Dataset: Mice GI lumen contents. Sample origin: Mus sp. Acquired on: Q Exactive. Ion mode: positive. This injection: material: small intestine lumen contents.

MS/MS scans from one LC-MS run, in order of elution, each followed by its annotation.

{"spectrum": "F1", "selected_ion_mz": 1031.5908, "precursor_charge": "1+", "rt_s": 220, "peak_list": [[91.8903, 9], [126.0221, 59, "C2H8NO3S+"], [145.1013, 5, "C11H13+"], [147.1171, 6, "C11H15+"], [159.1169, 7, "C12H15+"], [199.1485, 13, "C15H19+"], [208.0638, 16, "C7H14NO4S+"], [209.1326, 21], [213.1638, 9, "C16H21+"], [227.1428, 20, "C16H19O+"], [227.1794, 12, "C17H23+"], [229.1586, 5, "C16H21O+"], [241.1951, 6, "C18H25+"], [319.2418, 28], [320.2457, 8], [337.2523, 66], [338.2551, 15], [462.2669, 100, "C26H40NO4S+"], [463.2704, 24], [480.2780, 23, "C26H42NO5S+"], [481.2816, 6], [498.2863, 6]]}
Result: Ion formula C52H91N2O14S2+; adduct and structure open. Class: Steroids and steroid derivatives.
Possible structures for C26H45NO7S [2M+H]+ (probability): 30% taurohyocholic acid, CC(CCC(=O)NCCS(=O)(=O)O)C1CCC2C3C(O)C(O)C4CC(O)CCC4(C)C3CCC12C; 70% not listed

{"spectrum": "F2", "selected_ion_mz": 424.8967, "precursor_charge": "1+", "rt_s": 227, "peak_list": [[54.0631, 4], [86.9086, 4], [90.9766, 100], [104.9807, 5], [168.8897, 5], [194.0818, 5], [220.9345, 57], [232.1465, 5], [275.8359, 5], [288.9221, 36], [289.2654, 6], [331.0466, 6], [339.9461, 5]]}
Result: No annotation.

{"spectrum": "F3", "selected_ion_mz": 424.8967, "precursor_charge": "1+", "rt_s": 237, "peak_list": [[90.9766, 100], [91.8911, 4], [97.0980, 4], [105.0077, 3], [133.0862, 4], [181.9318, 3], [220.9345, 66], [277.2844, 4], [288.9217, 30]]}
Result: No confident match or formula.

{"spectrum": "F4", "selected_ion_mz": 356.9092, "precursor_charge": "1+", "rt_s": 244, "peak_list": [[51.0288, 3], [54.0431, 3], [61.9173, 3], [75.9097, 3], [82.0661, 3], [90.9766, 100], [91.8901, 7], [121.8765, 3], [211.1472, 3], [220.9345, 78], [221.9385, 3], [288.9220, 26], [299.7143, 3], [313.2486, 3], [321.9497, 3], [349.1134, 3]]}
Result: Unassigned.

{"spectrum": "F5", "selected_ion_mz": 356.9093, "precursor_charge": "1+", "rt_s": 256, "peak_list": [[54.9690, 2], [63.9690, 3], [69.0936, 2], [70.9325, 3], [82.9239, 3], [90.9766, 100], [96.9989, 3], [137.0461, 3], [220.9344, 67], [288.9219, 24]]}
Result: Unassigned.

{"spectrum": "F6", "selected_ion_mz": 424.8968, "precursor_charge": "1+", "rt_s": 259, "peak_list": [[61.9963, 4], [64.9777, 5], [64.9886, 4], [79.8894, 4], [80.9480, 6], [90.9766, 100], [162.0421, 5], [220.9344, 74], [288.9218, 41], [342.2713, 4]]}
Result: No confident match or formula.

{"spectrum": "F7", "selected_ion_mz": 171.1856, "precursor_charge": "1+", "rt_s": 270, "peak_list": [[72.0810, 9, "C4H10N+ loss of C6H13N"], [86.0965, 5, "C5H12N+ loss of C5H11N"], [88.9526, 7], [89.0710, 2], [100.1121, 100, "C6H14N+ loss of C4H9N"], [101.1155, 6], [113.1074, 8, "C6H13N2+ loss of C4H10"], [128.1435, 6, "C8H18N+ loss of C2H5N"], [130.0613, 1], [130.9666, 1], [141.1389, 1], [142.1466, 33], [143.1499, 3], [171.1856, 10, "precursor"]]}
Result: Ion C10H23N2+, likely [M+H]+ of C10H22N2; structure open.
Possible structures for C10H22N2 [M+H]+ (probability): 17% N,N,N',N'-tetraethylethene-1,2-diamine, CCN(C=CN(CC)CC)CC; 83% not listed

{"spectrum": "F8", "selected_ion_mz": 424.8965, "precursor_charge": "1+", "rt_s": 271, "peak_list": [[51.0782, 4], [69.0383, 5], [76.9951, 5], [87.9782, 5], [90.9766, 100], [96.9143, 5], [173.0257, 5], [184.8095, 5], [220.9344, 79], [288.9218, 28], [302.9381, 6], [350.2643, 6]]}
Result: No confident match or formula.

{"spectrum": "F9", "selected_ion_mz": 269.2586, "precursor_charge": "1+", "rt_s": 285, "peak_list": [[55.0548, 7, "C4H7+"], [57.0704, 5, "C4H9+"], [61.0400, 18], [69.0702, 11, "C5H9+"], [71.0859, 5, "C5H11+"], [73.0399, 67, "C2H5N2O+"], [83.0857, 15, "C6H11+"], [86.8816, 4], [91.8901, 5], [97.1013, 13, "C7H13+"], [100.1124, 5, "C6H14N+"], [111.1167, 5, "C8H15+"], [204.1022, 5], [226.2529, 14, "C15H32N+ loss of HNCO"], [226.9528, 4], [240.0577, 4], [269.2585, 100, "precursor"]]}
Result: Ion C16H33N2O+, likely [M+H]+ of C16H32N2O; structure open.

{"spectrum": "F10", "selected_ion_mz": 269.2588, "precursor_charge": "1+", "rt_s": 305, "peak_list": [[55.0547, 3, "C4H7+"], [57.0704, 7, "C4H9+"], [61.0401, 22], [69.0702, 17, "C5H9+"], [71.0859, 3, "C5H11+"], [73.0399, 75, "C2H5N2O+"], [74.0615, 3], [83.0856, 21, "C6H11+"], [85.1013, 4, "C6H13+"], [91.8909, 5], [95.0853, 4, "C7H11+"], [97.1015, 11, "C7H13+"], [123.1341, 4], [125.1333, 5, "C9H17+"], [206.9857, 4], [226.2527, 9, "C15H32N+ loss of HNCO"], [254.1131, 4], [269.2586, 100, "precursor"]]}
Result: Ion C16H33N2O+, likely [M+H]+ of C16H32N2O; structure open.

{"spectrum": "F11", "selected_ion_mz": 253.2275, "precursor_charge": "1+", "rt_s": 317, "peak_list": [[69.0702, 7, "C5H9+"], [87.0440, 8], [87.1008, 5], [91.8910, 17], [95.0854, 5, "C7H11+"], [101.8895, 6], [109.1012, 10, "C8H13+"], [140.1071, 10, "C8H14NO+"], [155.0931, 5], [169.1337, 25, "C9H17N2O+ loss of C6H12"], [210.2217, 16, "C14H28N+ loss of HNCO"], [251.0650, 6], [253.2271, 100, "precursor"]]}
Result: Ion formula C15H29N2O+; adduct and structure open.

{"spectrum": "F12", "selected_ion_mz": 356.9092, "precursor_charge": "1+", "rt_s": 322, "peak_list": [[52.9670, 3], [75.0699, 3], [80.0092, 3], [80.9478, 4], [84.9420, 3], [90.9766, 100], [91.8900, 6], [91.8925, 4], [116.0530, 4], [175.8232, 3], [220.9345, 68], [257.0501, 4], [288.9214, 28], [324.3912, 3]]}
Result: Unknown.

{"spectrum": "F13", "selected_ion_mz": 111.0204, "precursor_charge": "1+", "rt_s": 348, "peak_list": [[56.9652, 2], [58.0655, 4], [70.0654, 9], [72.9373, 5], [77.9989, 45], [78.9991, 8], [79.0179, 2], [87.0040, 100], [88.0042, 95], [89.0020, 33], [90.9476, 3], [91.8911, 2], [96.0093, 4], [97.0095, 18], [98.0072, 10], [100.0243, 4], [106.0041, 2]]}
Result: Unassigned.

{"spectrum": "F14", "selected_ion_mz": 438.3788, "precursor_charge": "1+", "rt_s": 365, "peak_list": [[57.0703, 46, "C4H9+"], [71.0603, 3], [71.0858, 45, "C5H11+"], [83.0856, 6, "C6H11+"], [85.1012, 28, "C6H13+"], [89.0597, 100], [90.9766, 17], [91.8916, 6], [106.0187, 4], [111.1046, 3], [133.0862, 47], [144.1746, 4], [151.0963, 6, "C6H15O4+"], [177.1124, 6], [182.7821, 4], [221.1379, 4], [225.1207, 3], [232.1284, 4], [239.1487, 30, "C10H23O6+"], [240.1526, 6], [371.1632, 5], [421.3526, 13, "C23H49O6+ loss of NH3"]]}
Result: Ion C23H52NO6+, likely [M+NH4]+ of C23H48O6; structure open. Class: Organooxygen compounds.
Possible structures for C23H48O6 [M+NH4]+ (probability): 30% 2-[2-[2-[2-(2-tridecoxyethoxy)ethoxy]ethoxy]ethoxy]ethanol, CCCCCCCCCCCCCOCCOCCOCCOCCOCCO; 70% not listed

{"spectrum": "F15", "selected_ion_mz": 482.4045, "precursor_charge": "1+", "rt_s": 367, "peak_list": [[57.0703, 18, "C4H9+"], [64.8996, 5], [64.9777, 16], [71.0858, 20, "C5H11+"], [85.1013, 15, "C6H13+"], [89.0597, 100], [90.9766, 22], [97.0498, 6], [102.1118, 6], [133.0862, 36], [158.9644, 9], [177.1125, 12], [283.1750, 16, "C12H27O7+"], [296.3005, 8], [338.3031, 6], [343.9964, 8]]}
Result: Ion C25H56NO7+, likely [M+NH4]+ of C25H52O7; structure open. Class: Organooxygen compounds.
Possible structures for C25H52O7 [M+NH4]+ (probability): 30% CCCCCCCCCCCCCOCCOCCOCCOCCOCCOCCO; 11% CC(C)CCCCCCCCCCOCCOCCOCCOCCOCCOCCO; 59% not listed

{"spectrum": "F16", "selected_ion_mz": 394.3522, "precursor_charge": "1+", "rt_s": 369, "peak_list": [[57.0703, 43, "C4H9+"], [65.0009, 6], [71.0859, 32, "C5H11+"], [85.0648, 26, "C5H9O+"], [85.1012, 17, "C6H13+"], [89.0597, 100], [90.8621, 6], [90.9764, 9], [113.0960, 11, "C7H13O+"], [133.0862, 34], [149.0231, 9], [160.1508, 7], [177.1129, 8], [195.1231, 47, "C8H19O5+"], [276.1014, 7], [377.3263, 16, "C21H45O5+ loss of NH3"]]}
Result: Ion C21H48NO5+, likely [M+NH4]+ of C21H44O5; structure open. Class: Organooxygen compounds.
Possible structures for C21H44O5 [M+NH4]+ (probability): 30% 2-[2-[2-(2-tridecoxyethoxy)ethoxy]ethoxy]ethanol, CCCCCCCCCCCCCOCCOCCOCCOCCO; 5% 2-[2-[2-[2-(11-methyldodecoxy)ethoxy]ethoxy]ethoxy]ethanol, CC(C)CCCCCCCCCCOCCOCCOCCOCCO; 65% not listed

{"spectrum": "F17", "selected_ion_mz": 526.4320, "precursor_charge": "1+", "rt_s": 372, "peak_list": [[57.0704, 2], [71.0858, 1], [87.0441, 3], [89.0597, 100], [90.0630, 5], [131.0705, 1], [133.0861, 66], [134.0893, 4], [177.1122, 12], [178.1154, 1], [221.1383, 2], [239.1487, 2], [283.1750, 3], [327.2011, 25, "C14H31O8+"], [328.2044, 4]]}
Result: Ion C27H60NO8+, likely [M+NH4]+ of C27H56O8; structure open. Class: Organooxygen compounds.
Possible structures for C27H56O8 [M+NH4]+ (probability): 19% CCCCCCCCCCCCCOCCOCCOCCOCCOCCOCCOCCO; 10% CCCCCCCCCCCC(C)OCCOCCOCCOCCOCCOCCOCCO (in silico); 71% not listed

{"spectrum": "F18", "selected_ion_mz": 438.3787, "precursor_charge": "1+", "rt_s": 386, "peak_list": [[52.0061, 2], [57.0703, 2], [62.0190, 2], [63.0540, 2], [87.0439, 3], [87.1032, 3], [89.0597, 100], [90.0628, 3], [90.9765, 9], [112.1437, 2], [133.0860, 68], [134.0893, 5], [151.0964, 6, "C6H15O4+"], [158.9639, 3], [177.1122, 8], [193.8747, 4], [195.1232, 5, "C8H19O5+"], [226.9510, 3], [239.1487, 72, "C10H23O6+"], [240.1518, 6], [435.4394, 4]]}
Result: Ion C23H52NO6+, likely [M+NH4]+ of C23H48O6; structure open. Class: Organooxygen compounds.
Possible structures for C23H48O6 [M+NH4]+ (probability): 13% 2-[2-[2-[2-(2-tridecoxyethoxy)ethoxy]ethoxy]ethoxy]ethanol, CCCCCCCCCCCCCOCCOCCOCCOCCOCCO; 8% CCCCCCCCCCCC(C)OCCOCCOCCOCCOCCO (in silico); 3% CCCCCCCC(CCCCC)OCCOCCOCCOCCOCCO; 76% not listed

{"spectrum": "F19", "selected_ion_mz": 350.3263, "precursor_charge": "1+", "rt_s": 387, "peak_list": [[57.0704, 4], [63.8880, 3], [76.0468, 3], [85.1014, 5, "C6H13+"], [89.0597, 83], [90.0631, 7], [90.9768, 12], [122.9224, 3], [133.0862, 14], [151.0965, 100, "C6H15O4+"], [182.0599, 3], [189.8499, 4], [204.1113, 4], [333.1664, 4]]}
Result: Ion C19H44NO4+, likely [M+NH4]+ of C19H40O4; structure open. Class: Organooxygen compounds.
Possible structures for C19H40O4 [M+NH4]+ (probability): 50% 2-[2-(2-tridecoxyethoxy)ethoxy]ethanol, CCCCCCCCCCCCCOCCOCCOCCO; 9% 2-[2-(2-tridecan-2-yloxyethoxy)ethoxy]ethanol, CCCCCCCCCCCC(C)OCCOCCOCCO; 41% not listed

{"spectrum": "F20", "selected_ion_mz": 394.3524, "precursor_charge": "1+", "rt_s": 391, "peak_list": [[57.0703, 5, "C4H9+"], [58.9404, 3], [65.0066, 3], [70.9540, 3], [71.0858, 5, "C5H11+"], [89.0597, 94], [90.9767, 5], [107.0702, 7, "C4H11O3+"], [133.0861, 36], [149.0231, 4], [151.0965, 11, "C6H15O4+"], [177.1122, 12], [195.1231, 100, "C8H19O5+"], [196.1262, 9], [197.8397, 3], [201.0748, 4], [221.9711, 3], [284.7809, 4], [386.0093, 4]]}
Result: Ion C21H48NO5+, likely [M+NH4]+ of C21H44O5; structure open. Class: Organooxygen compounds.
Possible structures for C21H44O5 [M+NH4]+ (probability): 13% 2-[2-[2-(2-tridecoxyethoxy)ethoxy]ethoxy]ethanol, CCCCCCCCCCCCCOCCOCCOCCOCCO; 6% 2-[2-[2-(2-tridecan-7-yloxyethoxy)ethoxy]ethoxy]ethanol, CCCCCCC(CCCCCC)OCCOCCOCCOCCO; 4% CCCCCCCCCCCC(C)OCCOCCOCCOCCO (in silico); 77% not listed
